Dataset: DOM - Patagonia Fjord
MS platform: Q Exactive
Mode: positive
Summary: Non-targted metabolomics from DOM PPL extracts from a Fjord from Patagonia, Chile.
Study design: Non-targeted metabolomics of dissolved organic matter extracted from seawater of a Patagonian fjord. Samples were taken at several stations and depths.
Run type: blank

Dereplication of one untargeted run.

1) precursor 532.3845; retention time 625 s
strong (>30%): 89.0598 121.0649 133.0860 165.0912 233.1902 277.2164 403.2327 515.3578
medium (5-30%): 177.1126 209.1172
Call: The ion is C28H54NO8+. Likely class: Benzene and substituted derivatives. Confidence 1.00.
Fragment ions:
- 515.3578 C28H51O8+ (NH3 lost)
- 403.2327 C20H35O8+ (C8H19N lost)
- 277.2164 C18H29O2+
- 233.1902 C16H25O+
- 209.1172 C12H17O3+
- 165.0912 C10H13O2+
- 121.0649 C8H9O+

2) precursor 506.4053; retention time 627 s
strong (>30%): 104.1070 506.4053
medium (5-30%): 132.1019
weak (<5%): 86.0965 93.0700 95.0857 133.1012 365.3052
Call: Level 4: C27H56NO7+.

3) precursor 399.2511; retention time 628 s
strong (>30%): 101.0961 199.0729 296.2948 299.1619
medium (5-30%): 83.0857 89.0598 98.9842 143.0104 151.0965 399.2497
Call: The ion is C18H40O7P+. Likely class: Organic phosphoric acids and derivatives. Confidence 1.00.
Fragment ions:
- 399.2497 C18H40O7P+ precursor
- 299.1619 C12H28O6P+ (C6H12O lost)
- 199.0729 C6H16O5P+
- 151.0965 C6H15O4+
- 143.0104 C2H8O5P+
- 101.0961 C6H13O+
- 98.9842 H4O4P+
- 89.0598 C4H9O2+
- 83.0857 C6H11+

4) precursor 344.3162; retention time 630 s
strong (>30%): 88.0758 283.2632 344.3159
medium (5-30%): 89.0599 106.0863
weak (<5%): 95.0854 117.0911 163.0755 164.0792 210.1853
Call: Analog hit: GABA-C16:0 | CCCCCCCCCCCCCCCC(=O)NCCCC(=O)O | [M+H]+ | delta +2.0157 | +H2. So [M+H]+ of C20H41NO3. The formula is firmer than the structure.
Fragment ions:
- 344.3159 C20H42NO3+ precursor
- 106.0863 C4H12NO2+
- 95.0854 C7H11+
- 88.0758 C4H10NO+

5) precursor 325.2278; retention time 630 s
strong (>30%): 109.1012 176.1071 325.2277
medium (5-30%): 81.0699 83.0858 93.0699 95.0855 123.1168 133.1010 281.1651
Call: The ion is C21H29N2O+. Likely class: Benzene and substituted derivatives. Confidence 1.00.
Fragment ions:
- 325.2277 C21H29N2O+ precursor
- 281.1651 C18H21N2O+ (C3H8 lost)
- 176.1071 C11H14NO+ (C10H15N lost)
- 133.1010 C10H13+ (C11H16N2O lost)
- 123.1168 C9H15+
- 109.1012 C8H13+
- 95.0855 C7H11+
- 93.0699 C7H9+
- 83.0858 C6H11+
- 81.0699 C6H9+

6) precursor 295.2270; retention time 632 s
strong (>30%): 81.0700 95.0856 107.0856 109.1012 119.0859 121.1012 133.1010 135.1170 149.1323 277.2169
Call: The ion is C18H31O3+. Confidence 1.00.
Fragment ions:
- 277.2169 C18H29O2+ (H2O lost)
- 149.1323 C11H17+ (C7H14O3 lost)
- 135.1170 C10H15+ (C8H16O3 lost)
- 133.1010 C10H13+ (C8H18O3 lost)
- 121.1012 C9H13+ (C9H18O3 lost)
- 119.0859 C9H11+ (C9H20O3 lost)
- 109.1012 C8H13+ (C10H18O3 lost)
- 107.0856 C8H11+ (C10H20O3 lost)
- 95.0856 C7H11+
- 81.0700 C6H9+

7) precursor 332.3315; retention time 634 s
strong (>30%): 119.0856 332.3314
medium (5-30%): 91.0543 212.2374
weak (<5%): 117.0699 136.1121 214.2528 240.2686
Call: The ion is C23H42N+. Likely class: Benzene and substituted derivatives. Confidence 1.00.
Fragment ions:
- 332.3314 C23H42N+ precursor
- 212.2374 C14H30N+ (C9H12 lost)
- 119.0856 C9H11+
- 91.0543 C7H7+

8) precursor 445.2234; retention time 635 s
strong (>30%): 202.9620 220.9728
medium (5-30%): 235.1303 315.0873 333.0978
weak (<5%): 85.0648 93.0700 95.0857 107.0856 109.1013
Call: The ion is C20H38NaO7S+. Possibly formed in the source. Confidence 0.92.
Fragment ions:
- 333.0978 C12H22NaO7S+ (C8H16 lost)
- 315.0873 C12H20NaO6S+ (C8H18O lost)
- 235.1303 C12H20NaO3+
- 220.9728 C4H6NaO7S+
- 202.9620 C4H4NaO6S+
- 109.1013 C8H13+
- 85.0648 C5H9O+

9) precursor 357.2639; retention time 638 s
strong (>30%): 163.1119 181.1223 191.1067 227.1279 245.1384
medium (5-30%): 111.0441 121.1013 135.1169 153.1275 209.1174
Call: Ion C20H37O5+, likely [M+H]+ of C20H36O5; structure open. Confidence 0.94.
Fragment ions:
- 245.1384 C12H21O5+ (C8H16 lost)
- 227.1279 C12H19O4+ (C8H18O lost)
- 191.1067 C12H15O2+ (C8H22O3 lost)
- 181.1223 C11H17O2+ (C9H20O3 lost)
- 163.1119 C11H15O+ (C9H22O4 lost)
- 153.1275 C10H17O+
- 135.1169 C10H15+
- 121.1013 C9H13+
- 111.0441 C6H7O2+

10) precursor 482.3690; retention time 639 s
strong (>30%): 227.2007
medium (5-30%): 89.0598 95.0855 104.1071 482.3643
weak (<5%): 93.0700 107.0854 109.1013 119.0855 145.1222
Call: The ion is C24H52NO8+. Likely class: Fatty Acyls. Confidence 0.97.
Fragment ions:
- 482.3643 C24H52NO8+ precursor
- 227.2007 C14H27O2+
- 145.1222 C8H17O2+
- 109.1013 C8H13+
- 95.0855 C7H11+
- 89.0598 C4H9O2+

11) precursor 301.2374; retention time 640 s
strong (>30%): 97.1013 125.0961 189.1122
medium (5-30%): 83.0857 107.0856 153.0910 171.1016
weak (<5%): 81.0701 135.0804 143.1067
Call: Ion C17H33O4+, likely [M+H]+ of C17H32O4; structure open. Likely class: Fatty Acyls. Confidence 0.99.
Structure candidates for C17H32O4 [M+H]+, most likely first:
- 9% Dibutyl nonanedioate, CCCCOC(=O)CCCCCCCC(=O)OCCCC
- 4% bis(2-methylpropyl) nonanedioate, CC(C)COC(=O)CCCCCCCC(=O)OCC(C)C
- 87% other
Fragment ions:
- 189.1122 C9H17O4+ (C8H16 lost)
- 171.1016 C9H15O3+ (C8H18O lost)
- 153.0910 C9H13O2+ (C8H20O2 lost)
- 143.1067 C8H15O2+ (C9H18O2 lost)
- 135.0804 C9H11O+ (C8H22O3 lost)
- 125.0961 C8H13O+ (C9H20O3 lost)
- 107.0856 C8H11+ (C9H22O4 lost)
- 97.1013 C7H13+
- 83.0857 C6H11+

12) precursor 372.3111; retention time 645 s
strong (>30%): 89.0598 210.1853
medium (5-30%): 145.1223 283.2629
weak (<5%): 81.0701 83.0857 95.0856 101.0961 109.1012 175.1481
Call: The ion is C21H42NO4+. Confidence 0.94.
Fragment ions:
- 283.2629 C18H35O2+ (C3H7NO2 lost)
- 210.1853 C13H24NO+ (C8H18O3 lost)
- 145.1223 C8H17O2+
- 101.0961 C6H13O+
- 95.0856 C7H11+

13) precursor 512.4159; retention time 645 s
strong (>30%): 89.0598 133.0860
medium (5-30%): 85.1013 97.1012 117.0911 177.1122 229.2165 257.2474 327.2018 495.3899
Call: The ion is C26H58NO8+. Confidence 0.99.
Fragment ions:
- 495.3899 C26H55O8+ (NH3 lost)
- 327.2018 C14H31O8+ (C12H27N lost)
- 257.2474 C16H33O2+
- 229.2165 C14H29O2+
- 177.1122 C8H17O4+
- 133.0860 C6H13O3+
- 117.0911 C6H13O2+
- 97.1012 C7H13+
- 89.0598 C4H9O2+
- 85.1013 C6H13+

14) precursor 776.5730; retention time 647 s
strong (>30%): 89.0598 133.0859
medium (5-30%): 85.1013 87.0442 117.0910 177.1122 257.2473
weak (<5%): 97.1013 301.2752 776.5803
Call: Ion C38H82NO14+, likely [M+NH4]+ of C38H78O14; structure open. Likely class: Organooxygen compounds. Confidence 0.91.
Structure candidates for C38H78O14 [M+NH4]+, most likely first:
- 30% CCCCCCCCCCCCOCCOCCOCCOCCOCCOCCOCCOCCOCCOCCOCCOCCOCCO
- 70% other
Fragment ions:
- 776.5803 C38H82NO14+ precursor
- 257.2473 C16H33O2+
- 177.1122 C8H17O4+
- 133.0859 C6H13O3+
- 117.0910 C6H13O2+
- 97.1013 C7H13+
- 89.0598 C4H9O2+
- 87.0442 C4H7O2+
- 85.1013 C6H13+

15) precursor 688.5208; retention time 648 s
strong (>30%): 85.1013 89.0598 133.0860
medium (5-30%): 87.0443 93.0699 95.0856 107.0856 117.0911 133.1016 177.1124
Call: Ion C34H74NO12+, likely [M+NH4]+ of C34H70O12; structure open. Likely class: Organooxygen compounds. Confidence 0.93.
Structure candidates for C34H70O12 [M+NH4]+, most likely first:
- 50% CCCCCCCCCCCCOCCOCCOCCOCCOCCOCCOCCOCCOCCOCCOCCO
- 50% other
Fragment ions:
- 177.1124 C8H17O4+
- 133.1016 C10H13+
- 133.0860 C6H13O3+
- 117.0911 C6H13O2+
- 107.0856 C8H11+
- 95.0856 C7H11+
- 93.0699 C7H9+
- 89.0598 C4H9O2+
- 87.0443 C4H7O2+
- 85.1013 C6H13+

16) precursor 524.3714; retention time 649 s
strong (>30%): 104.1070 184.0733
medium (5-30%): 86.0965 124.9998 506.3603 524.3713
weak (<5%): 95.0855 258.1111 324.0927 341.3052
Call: Level 3: LPC 18:0 | C26H54NO7P | [M+H]+. The spectrum gives chain length, not branching or attachment site.
Fragment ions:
- 524.3713 C26H55NO7P+ precursor
- 506.3603 C26H53NO6P+ (H2O lost)
- 184.0733 C5H15NO4P+
- 124.9998 C2H6O4P+
- 104.1070 C5H14NO+
- 86.0965 C5H12N+

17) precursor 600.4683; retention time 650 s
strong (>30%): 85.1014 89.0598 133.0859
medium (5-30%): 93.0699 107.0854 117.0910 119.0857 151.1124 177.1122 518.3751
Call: [M+NH4]+ of C30H62O10: Polidocanol, CCCCCCCCCCCCOCCOCCOCCOCCOCCOCCOCCOCCOCCO, or an isomer much like it. Confidence 0.90.
Structure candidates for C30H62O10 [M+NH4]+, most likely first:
- 27% Polidocanol, CCCCCCCCCCCCOCCOCCOCCOCCOCCOCCOCCOCCOCCO
- 73% other
Fragment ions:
- 177.1122 C8H17O4+
- 151.1124 C10H15O+
- 133.0859 C6H13O3+
- 119.0857 C9H11+
- 117.0910 C6H13O2+
- 107.0854 C8H11+
- 93.0699 C7H9+
- 89.0598 C4H9O2+
- 85.1014 C6H13+

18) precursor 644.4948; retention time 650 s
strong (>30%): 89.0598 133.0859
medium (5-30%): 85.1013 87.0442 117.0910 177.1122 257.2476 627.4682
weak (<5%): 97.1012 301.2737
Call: Level 3: related to the [M+NH4]+ ion of Polidocanol, CCCCCCCCCCCCOCCOCCOCCOCCOCCOCCOCCOCCOCCO, with +C2H4O (+44.0262 Da). That gives C32H66O11 ([M+NH4]+). The formula is firmer than the structure.
Fragment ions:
- 627.4682 C32H67O11+ (NH3 lost)
- 301.2737 C18H37O3+
- 257.2476 C16H33O2+
- 177.1122 C8H17O4+
- 133.0859 C6H13O3+
- 117.0910 C6H13O2+
- 97.1012 C7H13+
- 89.0598 C4H9O2+
- 87.0442 C4H7O2+
- 85.1013 C6H13+

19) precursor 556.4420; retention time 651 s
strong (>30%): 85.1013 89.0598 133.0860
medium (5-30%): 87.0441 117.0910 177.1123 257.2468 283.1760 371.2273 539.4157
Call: The ion is C28H62NO9+. Likely class: Organooxygen compounds. Confidence 1.00.
Fragment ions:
- 539.4157 C28H59O9+ (NH3 lost)
- 371.2273 C16H35O9+ (C12H27N lost)
- 283.1760 C12H27O7+
- 257.2468 C16H33O2+
- 177.1123 C8H17O4+
- 133.0860 C6H13O3+
- 117.0910 C6H13O2+
- 89.0598 C4H9O2+
- 87.0441 C4H7O2+
- 85.1013 C6H13+

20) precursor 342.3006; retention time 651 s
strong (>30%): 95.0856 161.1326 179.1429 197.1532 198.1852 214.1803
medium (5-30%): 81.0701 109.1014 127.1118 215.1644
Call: The ion is C20H40NO3+. Confidence 0.91.
Fragment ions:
- 215.1644 C12H23O3+ (C8H17N lost)
- 214.1803 C12H24NO2+ (C8H16O lost)
- 198.1852 C12H24NO+ (C8H16O2 lost)
- 197.1532 C12H21O2+ (C8H19NO lost)
- 179.1429 C12H19O+ (C8H21NO2 lost)
- 161.1326 C12H17+ (C8H23NO3 lost)
- 127.1118 C8H15O+
- 109.1014 C8H13+
- 95.0856 C7H11+
- 81.0701 C6H9+

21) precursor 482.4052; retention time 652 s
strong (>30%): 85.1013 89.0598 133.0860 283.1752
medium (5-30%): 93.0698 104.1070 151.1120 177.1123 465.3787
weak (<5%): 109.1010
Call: Ion C25H56NO7+, likely [M+NH4]+ of C25H52O7; structure open. Confidence 0.97.
Structure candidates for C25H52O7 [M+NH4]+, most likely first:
- 30% CCCCCCCCCCCCCOCCOCCOCCOCCOCCOCCO
- 9% CC(C)CCCCCCCCCCOCCOCCOCCOCCOCCOCCO
- 61% other
Fragment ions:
- 465.3787 C25H53O7+ (NH3 lost)
- 283.1752 C12H27O7+ (C13H29N lost)
- 151.1120 C10H15O+
- 109.1010 C8H13+
- 93.0698 C7H9+
- 85.1013 C6H13+

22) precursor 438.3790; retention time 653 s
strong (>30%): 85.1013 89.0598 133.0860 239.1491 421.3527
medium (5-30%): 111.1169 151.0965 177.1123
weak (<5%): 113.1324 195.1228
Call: Ion C23H52NO6+, likely [M+NH4]+ of C23H48O6; structure open. Likely class: Organooxygen compounds. Confidence 0.99.
Structure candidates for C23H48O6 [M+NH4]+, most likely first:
- 30% 2-[2-[2-[2-(2-tridecoxyethoxy)ethoxy]ethoxy]ethoxy]ethanol, CCCCCCCCCCCCCOCCOCCOCCOCCOCCO
- 70% other
Fragment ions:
- 421.3527 C23H49O6+ (NH3 lost)
- 239.1491 C10H23O6+ (C13H29N lost)
- 195.1228 C8H19O5+
- 151.0965 C6H15O4+
- 113.1324 C8H17+
- 111.1169 C8H15+
- 85.1013 C6H13+

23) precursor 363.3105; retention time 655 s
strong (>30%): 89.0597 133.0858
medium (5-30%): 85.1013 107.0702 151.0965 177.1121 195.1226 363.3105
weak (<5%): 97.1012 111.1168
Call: The ion is C20H43O5+. Confidence 1.00.
Fragment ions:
- 363.3105 C20H43O5+ precursor
- 195.1226 C8H19O5+ (C12H24 lost)
- 151.0965 C6H15O4+
- 107.0702 C4H11O3+
- 85.1013 C6H13+

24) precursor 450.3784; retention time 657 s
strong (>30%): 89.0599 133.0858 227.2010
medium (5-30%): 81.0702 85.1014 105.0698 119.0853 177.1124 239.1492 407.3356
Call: The ion is C24H52NO6+. Confidence 0.98.
Fragment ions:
- 407.3356 C22H47O6+ (C2H5N lost)
- 239.1492 C10H23O6+
- 227.2010 C14H27O2+
- 119.0853 C9H11+
- 105.0698 C8H9+
- 85.1014 C6H13+
- 81.0702 C6H9+

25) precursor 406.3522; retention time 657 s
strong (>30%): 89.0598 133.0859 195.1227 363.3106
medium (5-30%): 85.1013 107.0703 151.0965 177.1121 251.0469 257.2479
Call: The ion is C22H48NO5+. Confidence 0.99.
Fragment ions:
- 363.3106 C20H43O5+ (C2H5N lost)
- 257.2479 C16H33O2+ (C6H15NO3 lost)
- 195.1227 C8H19O5+
- 151.0965 C6H15O4+
- 107.0703 C4H11O3+
- 85.1013 C6H13+

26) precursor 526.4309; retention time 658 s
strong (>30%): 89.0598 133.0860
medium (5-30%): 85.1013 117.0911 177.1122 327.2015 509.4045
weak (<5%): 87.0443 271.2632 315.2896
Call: Ion C27H60NO8+, likely [M+NH4]+ of C27H56O8; structure open. Confidence 0.95.
Structure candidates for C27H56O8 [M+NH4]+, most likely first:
- 19% CCCCCCCCCCCCCOCCOCCOCCOCCOCCOCCOCCO
- 10% CCCCCCCCCCCC(C)OCCOCCOCCOCCOCCOCCOCCO (in silico)
- 71% other
Fragment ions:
- 509.4045 C27H57O8+ (NH3 lost)
- 327.2015 C14H31O8+ (C13H29N lost)
- 271.2632 C17H35O2+
- 117.0911 C6H13O2+
- 87.0443 C4H7O2+
- 85.1013 C6H13+

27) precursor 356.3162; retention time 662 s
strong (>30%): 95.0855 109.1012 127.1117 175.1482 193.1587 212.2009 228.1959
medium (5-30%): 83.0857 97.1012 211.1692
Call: The ion is C21H42NO3+. Confidence 0.94.
Fragment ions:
- 228.1959 C13H26NO2+ (C8H16O lost)
- 212.2009 C13H26NO+ (C8H16O2 lost)
- 211.1692 C13H23O2+ (C8H19NO lost)
- 193.1587 C13H21O+ (C8H21NO2 lost)
- 175.1482 C13H19+ (C8H23NO3 lost)
- 127.1117 C8H15O+
- 109.1012 C8H13+
- 97.1012 C7H13+
- 95.0855 C7H11+
- 83.0857 C6H11+

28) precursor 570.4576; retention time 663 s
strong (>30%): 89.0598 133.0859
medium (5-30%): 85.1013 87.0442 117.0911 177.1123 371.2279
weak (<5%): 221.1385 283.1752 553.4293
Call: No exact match. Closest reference: Polidocanol, CCCCCCCCCCCCOCCOCCOCCOCCOCCOCCOCCOCCOCCO ([M+NH4]+ 600.4681), shifted by -30.0106 (-CH2O). Ion C29H64NO9+, neutral C29H60O9. The scaffold is a hypothesis.
Fragment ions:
- 553.4293 C29H61O9+ (NH3 lost)
- 371.2279 C16H35O9+ (C13H29N lost)
- 283.1752 C12H27O7+
- 221.1385 C10H21O5+
- 177.1123 C8H17O4+
- 133.0859 C6H13O3+
- 117.0911 C6H13O2+
- 89.0598 C4H9O2+
- 87.0442 C4H7O2+
- 85.1013 C6H13+

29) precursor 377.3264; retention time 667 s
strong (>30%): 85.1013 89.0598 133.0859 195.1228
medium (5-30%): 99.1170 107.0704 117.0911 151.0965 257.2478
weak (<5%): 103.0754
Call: The ion is C21H45O5+. Confidence 1.00.
Fragment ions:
- 257.2478 C16H33O2+ (C5H12O3 lost)
- 195.1228 C8H19O5+ (C13H26 lost)
- 151.0965 C6H15O4+
- 117.0911 C6H13O2+
- 107.0704 C4H11O3+
- 103.0754 C5H11O2+
- 99.1170 C7H15+
- 85.1013 C6H13+

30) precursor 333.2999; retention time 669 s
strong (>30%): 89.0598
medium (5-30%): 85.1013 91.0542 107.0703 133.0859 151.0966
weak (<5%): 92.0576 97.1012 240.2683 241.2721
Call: The ion is C19H41O4+. Confidence 1.00.
Fragment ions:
- 151.0966 C6H15O4+ (C13H26 lost)
- 107.0703 C4H11O3+
- 91.0542 C7H7+
- 85.1013 C6H13+
